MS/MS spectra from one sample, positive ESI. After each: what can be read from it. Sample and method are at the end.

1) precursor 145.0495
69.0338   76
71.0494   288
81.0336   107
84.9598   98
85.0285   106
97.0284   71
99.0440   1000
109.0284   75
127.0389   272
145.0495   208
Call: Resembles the [M+H-H2O]+ spectrum of Monomethyl glutaric acid (COC(=O)CCCC(=O)O, m/z 129.0546); the precursor differs by +O. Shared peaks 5, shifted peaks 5. That gives C6H9O4+. Likely change: an extra oxygen (hydroxylated or oxidized form). The scaffold is a hypothesis. It comes off at 541 s.
Annotated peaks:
69.0338: C4H5O+ (loss of C2H4O3)
71.0494: C4H7O+ (loss of C2H2O3)
81.0336: C5H5O+ (loss of CH2O2 + H2O)
85.0285: C4H5O2+ (loss of C2H4O2)
97.0284: C5H5O2+ (loss of CH4O2)
99.0440: C5H7O2+ (loss of CH2O2)
127.0389: C6H7O3+ (loss of H2O)
145.0495: C6H9O4+ (precursor)

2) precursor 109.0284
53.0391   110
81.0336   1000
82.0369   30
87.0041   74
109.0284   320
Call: The ion is C6H5O2+. (p = 1.00). It comes off at 552 s.
Annotated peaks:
53.0391: C4H5+ (loss of C2O2)
81.0336: C5H5O+ (loss of CO)
109.0284: C6H5O2+ (precursor)

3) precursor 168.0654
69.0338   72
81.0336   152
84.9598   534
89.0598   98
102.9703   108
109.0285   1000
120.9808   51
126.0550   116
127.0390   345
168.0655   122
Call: The ion is C8H10NO3+. (p = 0.98). It comes off at 550 s.
Annotated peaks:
69.0338: C4H5O+ (loss of C4H5NO2)
81.0336: C5H5O+ (loss of C3H5NO2)
109.0285: C6H5O2+ (loss of C2H5NO)
126.0550: C6H8NO2+ (loss of C2H2O)
127.0390: C6H7O3+ (loss of C2H3N)
168.0655: C8H10NO3+ (precursor)

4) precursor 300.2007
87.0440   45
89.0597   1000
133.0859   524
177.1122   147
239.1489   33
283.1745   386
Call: C12H26O7, seen as [M+NH4]+; assigned to Hexaethylene glycol, OCCOCCOCCOCCOCCOCCO. Class: Organooxygen compounds. (p = 0.95). It comes off at 533 s.
Possible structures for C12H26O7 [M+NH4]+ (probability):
Hexaethylene glycol, OCCOCCOCCOCCOCCOCCO, p=95%
something else, p=5%
Annotated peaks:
87.0440: C4H7O2+
89.0597: C4H9O2+ from *CCOCCO
283.1745: C12H27O7+ (loss of NH3)

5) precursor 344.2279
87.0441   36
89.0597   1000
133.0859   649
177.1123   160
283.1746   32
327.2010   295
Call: C14H30O8, seen as [M+NH4]+; assigned to heptaethylene glycol, OCCOCCOCCOCCOCCOCCOCCO. (p = 0.96). It comes off at 542 s.
Possible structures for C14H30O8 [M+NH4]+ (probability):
heptaethylene glycol, OCCOCCOCCOCCOCCOCCOCCO, p=96%
something else, p=4%
Annotated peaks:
89.0597: C4H9O2+ from *CCOCCO
327.2010: C14H31O8+ (loss of NH3)

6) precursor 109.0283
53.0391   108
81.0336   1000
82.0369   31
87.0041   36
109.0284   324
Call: The ion is C6H5O2+. Possibly formed in the source. (p = 1.00). It comes off at 530 s.
Annotated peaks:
53.0391: C4H5+ (loss of C2O2)
81.0336: C5H5O+ (loss of CO)
109.0284: C6H5O2+ (precursor)

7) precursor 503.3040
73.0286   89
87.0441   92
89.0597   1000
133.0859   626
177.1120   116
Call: [M+H]+ of undecaethylene glycol (C22H46O12); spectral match. OCCOCCOCCOCCOCCOCCOCCOCCOCCOCCOCCO. (Organic oxygen compounds / Organooxygen compounds). It comes off at 534 s.
Annotated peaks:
87.0441: C4H7O2+
89.0597: C4H9O2+ from *CCOCCO

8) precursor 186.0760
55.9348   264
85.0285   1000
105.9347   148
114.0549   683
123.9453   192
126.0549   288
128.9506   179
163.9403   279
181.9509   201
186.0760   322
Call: The ion is C8H12NO4+. (p = 0.99). It comes off at 545 s.
Annotated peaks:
85.0285: C4H5O2+ (loss of C4H7NO2)
114.0549: C5H8NO2+ (loss of C3H4O2)
126.0549: C6H8NO2+ (loss of C2H4O2)
186.0760: C8H12NO4+ (precursor)

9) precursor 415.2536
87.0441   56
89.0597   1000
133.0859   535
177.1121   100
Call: C18H38O10, [M+H]+: Nonaethylene glycol or an isomer (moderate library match). C(COCCOCCOCCOCCOCCOCCO)OCCOCCO. (Organooxygen compounds). It comes off at 544 s.
Annotated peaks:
87.0441: C4H7O2+
89.0597: C4H9O2+

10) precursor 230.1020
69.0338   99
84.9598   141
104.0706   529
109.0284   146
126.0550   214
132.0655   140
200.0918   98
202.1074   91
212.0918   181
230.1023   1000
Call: The ion is C10H16NO5+. (p = 0.99). It comes off at 533 s.
Annotated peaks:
69.0338: C4H5O+ (loss of C6H11NO4)
104.0706: C4H10NO2+ (loss of C6H6O3)
109.0284: C6H5O2+ (loss of C4H11NO3)
126.0550: C6H8NO2+ (loss of C4H8O3)
132.0655: C5H10NO3+ (loss of C5H6O2)
200.0918: C9H14NO4+ (loss of CH2O)
202.1074: C9H16NO4+ (loss of CO)
212.0918: C10H14NO4+ (loss of H2O)
230.1023: C10H16NO5+ (precursor)

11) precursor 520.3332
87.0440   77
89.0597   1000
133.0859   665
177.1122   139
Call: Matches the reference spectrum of undecaethylene glycol. Formula C22H46O12, ion [M+NH4]+, structure OCCOCCOCCOCCOCCOCCOCCOCCOCCOCCOCCO. It comes off at 524 s.
Annotated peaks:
87.0440: C4H7O2+
89.0597: C4H9O2+ from *CCOCCO

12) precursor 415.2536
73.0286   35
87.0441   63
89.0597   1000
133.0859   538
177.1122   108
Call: Tentative: Nonaethylene glycol (C18H38O10, [M+H]+), OCCOCCOCCOCCOCCOCCOCCOCCOCCO, or a close isomer. It comes off at 534 s.
Annotated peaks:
87.0441: C4H7O2+
89.0597: C4H9O2+

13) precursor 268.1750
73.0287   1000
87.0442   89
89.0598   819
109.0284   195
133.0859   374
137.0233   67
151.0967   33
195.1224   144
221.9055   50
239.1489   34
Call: Ion C11H26NO6+, likely [M+NH4]+ of C11H22O6; structure open. (p = 0.96). It comes off at 543 s.
Possible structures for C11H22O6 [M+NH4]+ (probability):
CCOCCOCCOCCOCCOC=O (in silico), p=10%
3-[2-[2-[2-(2-hydroxyethoxy)ethoxy]ethoxy]ethoxy]propanal, O=CCCOCCOCCOCCOCCO, p=9%
2-[2-[2-[2-(oxiran-2-ylmethoxy)ethoxy]ethoxy]ethoxy]ethanol, OCCOCCOCCOCCOCC1CO1, p=4%
something else, p=77%
Annotated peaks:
73.0287: C3H5O2+ (loss of C8H21NO4)
87.0442: C4H7O2+ (loss of C7H19NO4)
89.0598: C4H9O2+ (loss of C7H17NO4)
109.0284: C6H5O2+ (loss of C5H21NO4)
195.1224: C8H19O5+ (loss of C3H7NO)

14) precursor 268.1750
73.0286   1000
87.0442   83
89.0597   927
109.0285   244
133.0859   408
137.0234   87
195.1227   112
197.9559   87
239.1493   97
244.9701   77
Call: Ion C11H26NO6+, likely [M+NH4]+ of C11H22O6; structure open. (p = 0.95). It comes off at 533 s.
Possible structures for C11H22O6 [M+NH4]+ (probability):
CCOCCOCCOCCOCCOC=O (in silico), p=10%
3-[2-[2-[2-(2-hydroxyethoxy)ethoxy]ethoxy]ethoxy]propanal, O=CCCOCCOCCOCCOCCO, p=9%
2-[2-[2-[2-(oxiran-2-ylmethoxy)ethoxy]ethoxy]ethoxy]ethanol, OCCOCCOCCOCCOCC1CO1, p=4%
something else, p=77%
Annotated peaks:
73.0286: C3H5O2+ (loss of C8H21NO4)
87.0442: C4H7O2+ (loss of C7H19NO4)
89.0597: C4H9O2+ (loss of C7H17NO4)
109.0285: C6H5O2+ (loss of C5H21NO4)
195.1227: C8H19O5+ (loss of C3H7NO)
239.1493: C10H23O6+ (loss of CH3N)

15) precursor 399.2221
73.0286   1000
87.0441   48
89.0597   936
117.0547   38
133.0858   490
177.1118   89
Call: Ion C17H35O10+, likely [M+H]+ of C17H34O10; structure open. (p = 0.93). It comes off at 533 s.
Possible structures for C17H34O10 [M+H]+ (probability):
O=COCCOCCOCCOCCOCCOCCOCCOCCO (in silico), p=17%
O=C(O)CCOCCOCCOCCOCCOCCOCCOCCO, p=15%
something else, p=68%
Annotated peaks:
73.0286: C3H5O2+
87.0441: C4H7O2+
89.0597: C4H9O2+

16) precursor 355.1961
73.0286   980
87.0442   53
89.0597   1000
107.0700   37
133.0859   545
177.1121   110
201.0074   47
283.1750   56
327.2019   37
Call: Ion C15H31O9+, likely [M+H]+ of C15H30O9; structure open. Class: Carboxylic acids and derivatives. (p = 0.98). It comes off at 539 s.
Possible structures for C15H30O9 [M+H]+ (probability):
O=COCCOCCOCCOCCOCCOCCOCCO (in silico), p=22%
something else, p=78%
Annotated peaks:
73.0286: C3H5O2+
87.0442: C4H7O2+
89.0597: C4H9O2+
283.1750: C12H27O7+ (loss of C3H4O2)

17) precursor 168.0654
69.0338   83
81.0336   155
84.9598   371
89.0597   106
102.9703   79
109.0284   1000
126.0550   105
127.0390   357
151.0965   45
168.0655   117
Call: The ion is C8H10NO3+. (p = 0.98). It comes off at 540 s.
Annotated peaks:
69.0338: C4H5O+ (loss of C4H5NO2)
81.0336: C5H5O+ (loss of C3H5NO2)
109.0284: C6H5O2+ (loss of C2H5NO)
126.0550: C6H8NO2+ (loss of C2H2O)
127.0390: C6H7O3+ (loss of C2H3N)
168.0655: C8H10NO3+ (precursor)

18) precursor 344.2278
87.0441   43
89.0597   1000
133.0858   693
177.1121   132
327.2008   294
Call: C14H30O8, seen as [M+NH4]+; assigned to heptaethylene glycol, OCCOCCOCCOCCOCCOCCOCCO. Class: Organooxygen compounds. (p = 0.96). It comes off at 532 s.
Possible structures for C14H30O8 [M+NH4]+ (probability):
heptaethylene glycol, OCCOCCOCCOCCOCCOCCOCCO, p=96%
something else, p=4%
Annotated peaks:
87.0441: C4H7O2+
89.0597: C4H9O2+ from *CCOCCO
327.2008: C14H31O8+ (loss of NH3)

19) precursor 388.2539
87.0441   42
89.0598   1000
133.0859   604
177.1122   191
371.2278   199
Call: C16H34O9, seen as [M+NH4]+; assigned to Octaethylene glycol, OCCOCCOCCOCCOCCOCCOCCOCCO. Class: Organooxygen compounds. (p = 0.91). It comes off at 540 s.
Possible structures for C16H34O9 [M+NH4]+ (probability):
Octaethylene glycol, OCCOCCOCCOCCOCCOCCOCCOCCO, p=91%
something else, p=9%
Annotated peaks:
87.0441: C4H7O2+
89.0598: C4H9O2+ from *CCOCCO
371.2278: C16H35O9+ (loss of NH3)

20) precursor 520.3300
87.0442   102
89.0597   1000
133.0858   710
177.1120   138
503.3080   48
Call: C22H46O12, seen as [M+NH4]+; assigned to undecaethylene glycol, OCCOCCOCCOCCOCCOCCOCCOCCOCCOCCOCCO. Class: Organooxygen compounds. (p = 0.96). It comes off at 535 s.
Possible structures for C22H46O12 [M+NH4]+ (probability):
undecaethylene glycol, OCCOCCOCCOCCOCCOCCOCCOCCOCCOCCOCCO, p=96%
something else, p=4%
Annotated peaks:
87.0442: C4H7O2+
89.0597: C4H9O2+ from *CCOCCO
503.3080: C22H47O12+ (loss of NH3)

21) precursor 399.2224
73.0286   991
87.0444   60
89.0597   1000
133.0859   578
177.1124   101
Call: Ion C17H35O10+, likely [M+H]+ of C17H34O10; structure open. (p = 0.93). It comes off at 545 s.
Possible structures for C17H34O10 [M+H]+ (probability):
O=COCCOCCOCCOCCOCCOCCOCCOCCO (in silico), p=17%
O=C(O)CCOCCOCCOCCOCCOCCOCCOCCO, p=15%
something else, p=68%
Annotated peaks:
73.0286: C3H5O2+
87.0444: C4H7O2+
89.0597: C4H9O2+

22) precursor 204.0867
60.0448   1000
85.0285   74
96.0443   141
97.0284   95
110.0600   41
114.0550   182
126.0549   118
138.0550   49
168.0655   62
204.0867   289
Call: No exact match. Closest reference: Glucosamine, NC1C(O)OC(CO)C(O)C1O ([M+H-H2O]+ 162.0761), shifted by +42.0106 (+C2H2O). 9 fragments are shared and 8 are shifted. That gives C8H14NO5+. The link is tentative. It comes off at 553 s.
Annotated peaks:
60.0448: C2H6NO+ (loss of C6H8O4)
85.0285: C4H5O2+ (loss of C4H9NO3)
96.0443: C5H6NO+ (loss of C3H8O4)
97.0284: C5H5O2+ (loss of C3H9NO3)
110.0600: C6H8NO+ (loss of C2H6O4)
114.0550: C5H8NO2+ (loss of C3H6O3)
126.0549: C6H8NO2+ (loss of C2H6O3)
138.0550: C7H8NO2+ (loss of CH6O3)
168.0655: C8H10NO3+ (loss of 2 H2O)
204.0867: C8H14NO5+ (precursor)

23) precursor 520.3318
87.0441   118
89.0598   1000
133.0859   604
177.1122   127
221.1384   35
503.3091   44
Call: Level 2: undecaethylene glycol | C22H46O12 | [M+NH4]+ | OCCOCCOCCOCCOCCOCCOCCOCCOCCOCCOCCO. It comes off at 546 s.
Annotated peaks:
87.0441: C4H7O2+
89.0598: C4H9O2+ from *CCOCCO
221.1384: C10H21O5+ from *CCOCCOCCOCCOCCO

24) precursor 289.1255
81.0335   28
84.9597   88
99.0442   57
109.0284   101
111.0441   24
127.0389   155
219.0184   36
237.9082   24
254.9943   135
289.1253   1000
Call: Ion C11H22NaO7+, likely [M+Na]+ of C11H22O7; structure open. Class: Carboxylic acids and derivatives. This ion alone may not settle the call. (p = 0.93). It comes off at 539 s.
Annotated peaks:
81.0335: C5H5O+
99.0442: C5H7O2+ (loss of C6H15NaO5)
109.0284: C6H5O2+ (loss of C5H17NaO5)
111.0441: C6H7O2+ (loss of C5H15NaO5)
127.0389: C6H7O3+ (loss of C5H15NaO4)
289.1253: C11H22NaO7+ (precursor)

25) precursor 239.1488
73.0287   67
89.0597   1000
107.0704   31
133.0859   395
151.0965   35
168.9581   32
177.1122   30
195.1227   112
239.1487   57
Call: The ion is C10H23O6+. Class: Organooxygen compounds. (p = 1.00). It comes off at 552 s.
Annotated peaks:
73.0287: C3H5O2+ (loss of C7H18O4)
89.0597: C4H9O2+ (loss of C6H14O4)
195.1227: C8H19O5+ (loss of C2H4O)
239.1487: C10H23O6+ (precursor)

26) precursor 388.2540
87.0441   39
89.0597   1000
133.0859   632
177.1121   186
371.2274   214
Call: C16H34O9, seen as [M+NH4]+; assigned to Octaethylene glycol, OCCOCCOCCOCCOCCOCCOCCOCCO. Class: Organooxygen compounds. (p = 0.91). It comes off at 529 s.
Possible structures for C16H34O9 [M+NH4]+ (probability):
Octaethylene glycol, OCCOCCOCCOCCOCCOCCOCCOCCO, p=91%
something else, p=9%
Annotated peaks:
89.0597: C4H9O2+ from *CCOCCO
371.2274: C16H35O9+ (loss of NH3)

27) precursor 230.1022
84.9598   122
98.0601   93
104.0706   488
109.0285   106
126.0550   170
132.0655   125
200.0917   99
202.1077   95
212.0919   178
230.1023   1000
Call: The ion is C10H16NO5+. (p = 0.99). It comes off at 543 s.
Annotated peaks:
98.0601: C5H8NO+ (loss of C5H8O4)
104.0706: C4H10NO2+ (loss of C6H6O3)
109.0285: C6H5O2+ (loss of C4H11NO3)
126.0550: C6H8NO2+ (loss of C4H8O3)
132.0655: C5H10NO3+ (loss of C5H6O2)
200.0917: C9H14NO4+ (loss of CH2O)
202.1077: C9H16NO4+ (loss of CO)
212.0919: C10H14NO4+ (loss of H2O)
230.1023: C10H16NO5+ (precursor)

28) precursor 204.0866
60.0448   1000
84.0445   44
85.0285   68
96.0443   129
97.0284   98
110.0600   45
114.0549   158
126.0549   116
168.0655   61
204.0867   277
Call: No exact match. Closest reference: Glucosamine, NC1C(O)OC(CO)C(O)C1O ([M+H-H2O]+ 162.0761), shifted by +42.0106 (+C2H2O). (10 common, 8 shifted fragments) Ion formula C8H14NO5+. The link is tentative. It comes off at 542 s.
Annotated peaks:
60.0448: C2H6NO+ (loss of C6H8O4)
84.0445: C4H6NO+ (loss of C4H8O4)
85.0285: C4H5O2+ (loss of C4H9NO3)
96.0443: C5H6NO+ (loss of C3H8O4)
97.0284: C5H5O2+ (loss of C3H9NO3)
110.0600: C6H8NO+ (loss of C2H6O4)
114.0549: C5H8NO2+ (loss of C3H6O3)
126.0549: C6H8NO2+ (loss of C2H6O3)
168.0655: C8H10NO3+ (loss of 2 H2O)
204.0867: C8H14NO5+ (precursor)

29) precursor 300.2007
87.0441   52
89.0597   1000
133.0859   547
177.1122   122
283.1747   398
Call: C12H26O7, seen as [M+NH4]+; assigned to Hexaethylene glycol, OCCOCCOCCOCCOCCOCCO. (p = 0.95). It comes off at 544 s.
Possible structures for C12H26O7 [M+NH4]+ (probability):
Hexaethylene glycol, OCCOCCOCCOCCOCCOCCO, p=95%
something else, p=5%
Annotated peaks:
87.0441: C4H7O2+
89.0597: C4H9O2+ from *CCOCCO
283.1747: C12H27O7+ (loss of NH3)

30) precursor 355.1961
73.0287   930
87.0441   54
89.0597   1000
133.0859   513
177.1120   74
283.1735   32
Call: Ion C15H31O9+, likely [M+H]+ of C15H30O9; structure open. Class: Carboxylic acids and derivatives. (p = 0.98). It comes off at 550 s.
Possible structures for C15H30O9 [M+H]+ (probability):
O=COCCOCCOCCOCCOCCOCCOCCO (in silico), p=22%
something else, p=78%
Annotated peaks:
73.0287: C3H5O2+
87.0441: C4H7O2+
89.0597: C4H9O2+

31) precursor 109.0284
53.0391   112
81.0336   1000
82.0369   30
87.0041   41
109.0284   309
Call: The ion is C6H5O2+. (p = 1.00). It comes off at 541 s.
Annotated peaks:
53.0391: C4H5+ (loss of C2O2)
81.0336: C5H5O+ (loss of CO)
109.0284: C6H5O2+ (precursor)

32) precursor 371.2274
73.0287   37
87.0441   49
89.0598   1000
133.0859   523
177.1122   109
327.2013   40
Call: Octaethylene glycol, OCCOCCOCCOCCOCCOCCOCCOCCO or a close isomer (C16H34O9, [M+H]+). Class: Organooxygen compounds. (p = 0.93). It comes off at 546 s.
Possible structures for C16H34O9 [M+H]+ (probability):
Octaethylene glycol, OCCOCCOCCOCCOCCOCCOCCOCCO, p=46%
something else, p=54%
Annotated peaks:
87.0441: C4H7O2+
89.0598: C4H9O2+

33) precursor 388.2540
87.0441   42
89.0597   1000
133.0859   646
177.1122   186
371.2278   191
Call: C16H34O9, seen as [M+NH4]+; assigned to Octaethylene glycol, OCCOCCOCCOCCOCCOCCOCCOCCO. Class: Organooxygen compounds. (p = 0.91). It comes off at 550 s.
Possible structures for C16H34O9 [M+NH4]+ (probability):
Octaethylene glycol, OCCOCCOCCOCCOCCOCCOCCOCCO, p=91%
something else, p=9%
Annotated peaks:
87.0441: C4H7O2+
89.0597: C4H9O2+ from *CCOCCO
371.2278: C16H35O9+ (loss of NH3)

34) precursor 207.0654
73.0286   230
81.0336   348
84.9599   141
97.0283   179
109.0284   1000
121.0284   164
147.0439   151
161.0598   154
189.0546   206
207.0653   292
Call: The ion is C11H11O4+. (p = 1.00). It comes off at 531 s.
Annotated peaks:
73.0286: C3H5O2+ (loss of C8H6O2)
81.0336: C5H5O+ (loss of C6H6O3)
97.0283: C5H5O2+ (loss of C6H6O2)
109.0284: C6H5O2+ (loss of C5H6O2)
121.0284: C7H5O2+ (loss of C4H6O2)
147.0439: C9H7O2+ (loss of C2H4O2)
161.0598: C10H9O2+ (loss of CH2O2)
189.0546: C11H9O3+ (loss of H2O)
207.0653: C11H11O4+ (precursor)

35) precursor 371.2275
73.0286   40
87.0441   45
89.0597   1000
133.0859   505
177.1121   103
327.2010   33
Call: The ion is C16H35O9+. Class: Organooxygen compounds. (p = 0.99). It comes off at 536 s.
Annotated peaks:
87.0441: C4H7O2+
89.0597: C4H9O2+

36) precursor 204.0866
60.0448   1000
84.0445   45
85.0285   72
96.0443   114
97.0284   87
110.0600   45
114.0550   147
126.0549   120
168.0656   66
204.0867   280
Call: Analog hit: Glucosamine | NC1C(O)OC(CO)C(O)C1O | [M+H-H2O]+ | delta +42.0106 | +C2H2O. 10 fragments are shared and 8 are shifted. Ion formula C8H14NO5+. Treat the relationship as a lead only. It comes off at 532 s.
Annotated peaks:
60.0448: C2H6NO+ (loss of C6H8O4)
84.0445: C4H6NO+ (loss of C4H8O4)
85.0285: C4H5O2+ (loss of C4H9NO3)
96.0443: C5H6NO+ (loss of C3H8O4)
97.0284: C5H5O2+ (loss of C3H9NO3)
110.0600: C6H8NO+ (loss of C2H6O4)
114.0550: C5H8NO2+ (loss of C3H6O3)
126.0549: C6H8NO2+ (loss of C2H6O3)
168.0656: C8H10NO3+ (loss of 2 H2O)
204.0867: C8H14NO5+ (precursor)

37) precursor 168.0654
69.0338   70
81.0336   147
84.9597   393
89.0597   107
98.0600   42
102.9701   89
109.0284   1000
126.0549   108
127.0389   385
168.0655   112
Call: The ion is C8H10NO3+. (p = 0.98). It comes off at 528 s.
Annotated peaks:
69.0338: C4H5O+ (loss of C4H5NO2)
81.0336: C5H5O+ (loss of C3H5NO2)
98.0600: C5H8NO+ (loss of C3H2O2)
109.0284: C6H5O2+ (loss of C2H5NO)
126.0549: C6H8NO2+ (loss of C2H2O)
127.0389: C6H7O3+ (loss of C2H3N)
168.0655: C8H10NO3+ (precursor)

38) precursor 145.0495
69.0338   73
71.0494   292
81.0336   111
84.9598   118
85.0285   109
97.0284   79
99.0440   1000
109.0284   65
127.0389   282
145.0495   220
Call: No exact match. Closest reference: Monomethyl glutaric acid, COC(=O)CCCC(=O)O ([M+H-H2O]+ 129.0546), shifted by +15.9949 (+O). (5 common, 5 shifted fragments) Ion formula C6H9O4+. Suggests an extra oxygen (hydroxylated or oxidized form). The link is tentative. It comes off at 552 s.
Annotated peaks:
69.0338: C4H5O+ (loss of C2H4O3)
71.0494: C4H7O+ (loss of C2H2O3)
81.0336: C5H5O+ (loss of CH2O2 + H2O)
85.0285: C4H5O2+ (loss of C2H4O2)
97.0284: C5H5O2+ (loss of CH4O2)
99.0440: C5H7O2+ (loss of CH2O2)
127.0389: C6H7O3+ (loss of H2O)
145.0495: C6H9O4+ (precursor)

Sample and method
Source given for the study: environmental samples
Acquired on: Q Exactive
Preparation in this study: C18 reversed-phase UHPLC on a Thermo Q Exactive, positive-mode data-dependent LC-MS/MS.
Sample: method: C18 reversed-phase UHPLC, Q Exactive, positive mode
Dataset: EMP 500 Metabolomics
Accession: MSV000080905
